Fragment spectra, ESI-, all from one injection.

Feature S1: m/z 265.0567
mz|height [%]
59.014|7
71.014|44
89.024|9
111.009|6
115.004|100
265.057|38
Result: Fragments: 115.004 C4H3O4-, 71.014 C3H3O2-. Ion C9H13O9-, likely [M-H]- of C9H14O9; structure open. Confidence 0.99. CE 27.5.
Possible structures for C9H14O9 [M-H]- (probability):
O=C(O)CC(OC1OCC(O)C(O)C1O)C(=O)O (in silico) (0.09)
O=C(O)CC(OC1OC(CO)C(O)C1O)C(=O)O (in silico) (0.08)
something else (0.83)

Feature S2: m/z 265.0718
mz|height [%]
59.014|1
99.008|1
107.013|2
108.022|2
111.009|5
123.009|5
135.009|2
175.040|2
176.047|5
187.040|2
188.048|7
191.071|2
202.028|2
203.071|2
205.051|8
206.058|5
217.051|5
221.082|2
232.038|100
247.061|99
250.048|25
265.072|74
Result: Peaks explained: 247.061 C13H11O5-, 205.051 C11H9O4-. Ion C13H13O6-, likely [M-H]- of C13H14O6; structure open. Confidence 0.99. CE 27.5.
Possible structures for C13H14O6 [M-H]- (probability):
COc1cc(C(=O)C2COC(=O)C2CO)ccc1O (0.35)
COc1cc(C2(O)OCC3C(=O)OCC32)ccc1O (0.17)
something else (0.48)

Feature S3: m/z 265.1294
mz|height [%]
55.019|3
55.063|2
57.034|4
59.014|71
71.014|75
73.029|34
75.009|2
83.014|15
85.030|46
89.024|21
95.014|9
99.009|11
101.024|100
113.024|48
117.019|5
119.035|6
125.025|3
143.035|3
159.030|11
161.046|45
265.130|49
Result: Fragment formulas: 101.024 C4H5O3-, 71.014 C3H3O2-. The ion is C11H21O7-. Confidence 1.00. CE 27.5.

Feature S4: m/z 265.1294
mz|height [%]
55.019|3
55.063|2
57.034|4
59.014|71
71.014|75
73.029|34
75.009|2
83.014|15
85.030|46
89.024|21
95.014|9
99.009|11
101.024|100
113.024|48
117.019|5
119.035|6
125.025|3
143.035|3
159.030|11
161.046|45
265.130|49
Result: Assigned ions: 101.024 C4H5O3-, 71.014 C3H3O2-. The ion is C11H21O7-. Confidence 1.00. CE 27.5.

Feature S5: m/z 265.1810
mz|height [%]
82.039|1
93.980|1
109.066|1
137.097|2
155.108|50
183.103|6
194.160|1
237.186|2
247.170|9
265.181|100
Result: Fragment formulas: 247.170 C16H23O2-, 155.108 C9H15O2-. The ion is C16H25O3-. Confidence 1.00. CE 27.5.

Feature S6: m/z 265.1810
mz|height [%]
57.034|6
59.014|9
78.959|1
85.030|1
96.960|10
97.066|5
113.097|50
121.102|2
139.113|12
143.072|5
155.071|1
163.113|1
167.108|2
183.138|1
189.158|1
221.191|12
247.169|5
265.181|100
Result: Assigned ions: 221.191 C15H25O-, 143.072 C7H11O3-, 139.113 C9H15O-, 113.097 C7H13O-, 59.014 C2H3O2-, 57.034 C3H5O-. The ion is C16H25O3-. Class: Fatty Acyls. Confidence 1.00. CE 27.5.

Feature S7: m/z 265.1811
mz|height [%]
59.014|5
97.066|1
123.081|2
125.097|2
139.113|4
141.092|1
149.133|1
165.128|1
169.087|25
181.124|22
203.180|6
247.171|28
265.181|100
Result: Fragment formulas: 247.171 C16H23O2-, 181.124 C11H17O2-, 169.087 C9H13O3-. The ion is C16H25O3-. Confidence 1.00. CE 27.5.

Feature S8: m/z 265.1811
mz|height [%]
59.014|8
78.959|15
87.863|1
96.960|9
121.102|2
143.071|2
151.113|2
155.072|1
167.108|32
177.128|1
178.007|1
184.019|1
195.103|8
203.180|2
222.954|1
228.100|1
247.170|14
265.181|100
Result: Fragment formulas: 247.170 C16H23O2-, 195.103 C11H15O3-, 167.108 C10H15O2-, 143.071 C7H11O3-, 121.102 C9H13-, 59.014 C2H3O2-. The ion is C16H25O3-. Confidence 1.00. CE 27.5.

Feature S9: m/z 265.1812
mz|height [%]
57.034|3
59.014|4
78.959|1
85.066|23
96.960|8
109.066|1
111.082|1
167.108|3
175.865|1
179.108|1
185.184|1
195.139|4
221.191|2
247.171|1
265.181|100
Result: Peaks explained: 85.066 C5H9O-, 59.014 C2H3O2-. The ion is C16H25O3-. Confidence 1.00. CE 27.5.

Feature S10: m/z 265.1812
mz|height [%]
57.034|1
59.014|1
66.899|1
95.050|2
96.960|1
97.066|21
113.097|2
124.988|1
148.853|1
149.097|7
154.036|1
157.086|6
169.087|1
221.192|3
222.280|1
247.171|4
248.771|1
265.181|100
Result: Assigned ions: 149.097 C10H13O-, 97.066 C6H9O-. The ion is C16H25O3-. Confidence 1.00. CE 27.5.

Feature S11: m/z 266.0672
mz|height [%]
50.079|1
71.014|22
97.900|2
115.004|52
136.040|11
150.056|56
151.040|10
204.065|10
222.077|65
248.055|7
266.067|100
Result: Main product ions: 222.077 C11H12NO4-, 150.056 C8H8NO2-, 115.004 C4H3O4-. The ion is C12H12NO6-. Confidence 1.00. CE 27.5.

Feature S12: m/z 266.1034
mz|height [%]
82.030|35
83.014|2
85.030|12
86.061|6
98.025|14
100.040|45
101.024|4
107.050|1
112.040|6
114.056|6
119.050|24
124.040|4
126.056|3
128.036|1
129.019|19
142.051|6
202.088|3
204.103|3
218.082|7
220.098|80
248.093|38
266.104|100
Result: Fragments: 248.093 C13H14NO4-, 220.098 C12H14NO3-, 100.040 C4H6NO2-, 82.030 C4H4NO-. The ion is C13H16NO5-. Confidence 1.00. CE 27.5.

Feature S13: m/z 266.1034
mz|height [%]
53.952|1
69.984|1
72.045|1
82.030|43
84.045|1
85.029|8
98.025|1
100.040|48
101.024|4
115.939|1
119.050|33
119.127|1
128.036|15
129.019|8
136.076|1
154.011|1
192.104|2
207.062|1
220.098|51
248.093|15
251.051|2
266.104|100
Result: Main product ions: 248.093 C13H14NO4-, 220.098 C12H14NO3-, 128.036 C5H6NO3-, 119.050 C8H7O-, 100.040 C4H6NO2-, 82.030 C4H4NO-. The ion is C13H16NO5-. Confidence 1.00. CE 27.5.

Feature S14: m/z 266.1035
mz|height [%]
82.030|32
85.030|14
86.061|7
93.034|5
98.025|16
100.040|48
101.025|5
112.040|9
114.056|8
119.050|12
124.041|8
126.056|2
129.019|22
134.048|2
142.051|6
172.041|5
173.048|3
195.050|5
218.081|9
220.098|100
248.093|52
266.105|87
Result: Fragments: 248.093 C13H14NO4-, 220.098 C12H14NO3-. The ion is C13H16NO5-. Confidence 1.00. CE 27.5.

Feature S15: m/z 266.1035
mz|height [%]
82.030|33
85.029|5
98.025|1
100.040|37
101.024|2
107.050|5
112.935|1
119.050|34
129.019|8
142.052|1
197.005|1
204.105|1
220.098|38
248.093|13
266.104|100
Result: Peaks explained: 220.098 C12H14NO3-, 119.050 C8H7O-, 100.040 C4H6NO2-. The ion is C13H16NO5-. Confidence 1.00. CE 27.5.

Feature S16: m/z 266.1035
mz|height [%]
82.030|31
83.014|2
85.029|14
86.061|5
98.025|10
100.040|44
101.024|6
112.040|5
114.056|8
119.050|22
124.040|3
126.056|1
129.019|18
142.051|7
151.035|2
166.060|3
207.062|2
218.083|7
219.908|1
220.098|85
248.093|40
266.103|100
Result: Fragments: 248.093 C13H14NO4-, 220.098 C12H14NO3-, 129.019 C5H5O4-, 119.050 C8H7O-, 100.040 C4H6NO2-, 82.030 C4H4NO-. The ion is C13H16NO5-. Confidence 1.00. CE 27.5.

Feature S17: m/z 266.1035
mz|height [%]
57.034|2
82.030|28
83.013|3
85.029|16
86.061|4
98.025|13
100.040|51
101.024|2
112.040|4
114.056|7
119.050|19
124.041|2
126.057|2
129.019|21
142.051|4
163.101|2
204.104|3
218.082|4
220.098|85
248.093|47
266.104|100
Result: Fragments: 220.098 C12H14NO3-, 100.040 C4H6NO2-. The ion is C13H16NO5-. Confidence 1.00. CE 27.5.

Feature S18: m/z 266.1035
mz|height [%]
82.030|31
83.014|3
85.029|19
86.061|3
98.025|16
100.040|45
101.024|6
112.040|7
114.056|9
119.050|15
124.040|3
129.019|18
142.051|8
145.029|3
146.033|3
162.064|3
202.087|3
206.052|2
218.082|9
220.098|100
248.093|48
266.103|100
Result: Assigned ions: 248.093 C13H14NO4-, 220.098 C12H14NO3-, 100.040 C4H6NO2-. The ion is C13H16NO5-. Confidence 1.00. CE 27.5.

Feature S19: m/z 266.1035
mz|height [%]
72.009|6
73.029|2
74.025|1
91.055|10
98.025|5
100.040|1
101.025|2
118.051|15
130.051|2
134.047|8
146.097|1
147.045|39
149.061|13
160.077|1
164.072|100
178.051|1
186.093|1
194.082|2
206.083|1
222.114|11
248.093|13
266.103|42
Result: Assigned ions: 248.093 C13H14NO4-, 222.114 C12H16NO3-, 164.072 C9H10NO2-, 149.061 C9H9O2-, 147.045 C9H7O2-, 118.051 C4H8NO3-. The ion is C13H16NO5-. Confidence 1.00. CE 27.5.

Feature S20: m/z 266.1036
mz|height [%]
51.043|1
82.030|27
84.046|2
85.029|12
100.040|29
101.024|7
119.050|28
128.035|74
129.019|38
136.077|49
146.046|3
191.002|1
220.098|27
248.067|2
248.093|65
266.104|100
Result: Main product ions: 248.093 C13H14NO4-, 136.077 C8H10NO-, 129.019 C5H5O4-, 128.035 C5H6NO3-. The ion is C13H16NO5-. Confidence 1.00. CE 27.5.

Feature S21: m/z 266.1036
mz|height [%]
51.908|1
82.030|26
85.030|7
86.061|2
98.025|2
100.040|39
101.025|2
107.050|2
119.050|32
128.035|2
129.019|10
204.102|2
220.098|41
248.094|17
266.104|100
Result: Peaks explained: 248.094 C13H14NO4-, 220.098 C12H14NO3-, 129.019 C5H5O4-, 119.050 C8H7O-, 100.040 C4H6NO2-, 82.030 C4H4NO-. The ion is C13H16NO5-. Confidence 1.00. CE 27.5.

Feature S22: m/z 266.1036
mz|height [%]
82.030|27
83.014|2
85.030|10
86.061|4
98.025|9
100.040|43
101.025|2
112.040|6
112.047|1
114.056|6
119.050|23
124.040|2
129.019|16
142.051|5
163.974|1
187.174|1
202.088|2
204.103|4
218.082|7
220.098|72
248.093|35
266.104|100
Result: Main product ions: 248.093 C13H14NO4-, 220.098 C12H14NO3-, 129.019 C5H5O4-, 119.050 C8H7O-, 100.040 C4H6NO2-, 82.030 C4H4NO-. The ion is C13H16NO5-. Confidence 1.00. CE 27.5.

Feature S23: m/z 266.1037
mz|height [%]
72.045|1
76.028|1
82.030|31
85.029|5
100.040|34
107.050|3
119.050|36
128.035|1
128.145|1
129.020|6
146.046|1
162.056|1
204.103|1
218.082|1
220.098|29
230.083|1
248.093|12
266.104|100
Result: Fragments: 119.050 C8H7O-, 100.040 C4H6NO2-. The ion is C13H16NO5-. Confidence 1.00. CE 27.5.

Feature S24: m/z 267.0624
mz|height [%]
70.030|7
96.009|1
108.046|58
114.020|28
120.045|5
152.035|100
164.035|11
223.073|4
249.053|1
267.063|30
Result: Assigned ions: 152.035 C7H6NO3-, 108.046 C6H6NO-. The ion is C11H11N2O6-. Confidence 1.00. CE 27.5.

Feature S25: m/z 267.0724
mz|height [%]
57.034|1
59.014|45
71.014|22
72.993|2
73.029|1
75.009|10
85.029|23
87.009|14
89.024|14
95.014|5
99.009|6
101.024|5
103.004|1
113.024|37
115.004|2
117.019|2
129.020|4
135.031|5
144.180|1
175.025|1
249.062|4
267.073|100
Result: Fragment formulas: 113.024 C5H5O3-, 89.024 C3H5O3-, 87.009 C3H3O3-, 85.029 C4H5O2-, 71.014 C3H3O2-, 59.014 C2H3O2-. Ion C9H15O9-, likely [M-H]- of C9H16O9; structure open. Confidence 0.99. CE 27.5.
Possible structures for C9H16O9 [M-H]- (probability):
O=C(O)C1OC(OCC(O)CO)C(O)C(O)C1O (in silico) (0.06)
O=C(O)C1OC(C(O)C(O)CO)C(O)C(O)C1O (0.05)
O=C(O)C1OC(OC(CO)CO)C(O)C(O)C1O (in silico) (0.04)
something else (0.85)

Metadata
Source given for the study: Coptis chinensis
Instrument: Q Exactive
Title: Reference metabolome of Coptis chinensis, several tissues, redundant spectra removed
